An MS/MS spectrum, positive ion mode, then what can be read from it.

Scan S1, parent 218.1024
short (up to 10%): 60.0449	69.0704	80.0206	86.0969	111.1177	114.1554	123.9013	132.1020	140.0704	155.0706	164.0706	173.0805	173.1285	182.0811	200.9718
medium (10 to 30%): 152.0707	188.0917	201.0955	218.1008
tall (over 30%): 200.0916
Likely formula C9H15NO5 ([M+H]+, ion C9H16NO5+). RT = 2.5 min.
Assigned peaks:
- 218.1008 C9H16NO5+ precursor
- 200.0916 C9H14NO4+ (loss of H2O)
- 188.0917 C8H14NO4+ (loss of CH2O)
- 182.0811 C9H12NO3+ (loss of 2 H2O)
- 164.0706 C9H10NO2+ (loss of 3 H2O)
- 155.0706 C8H11O3+ (loss of CH5NO2)
- 152.0707 C8H10NO2+ (loss of CH6O3)
- 132.1020 C6H14NO2+ (loss of C3H2O3)
- 86.0969 C5H12N+
- 69.0704 C5H9+
- 60.0449 C2H6NO+

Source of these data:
Source: Pavona decussata
Acquired on: ThermoTM Q-ExactiveTM mass spectrometer
Preparation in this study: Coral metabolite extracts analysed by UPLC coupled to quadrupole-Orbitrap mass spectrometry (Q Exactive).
Material: coral
Title: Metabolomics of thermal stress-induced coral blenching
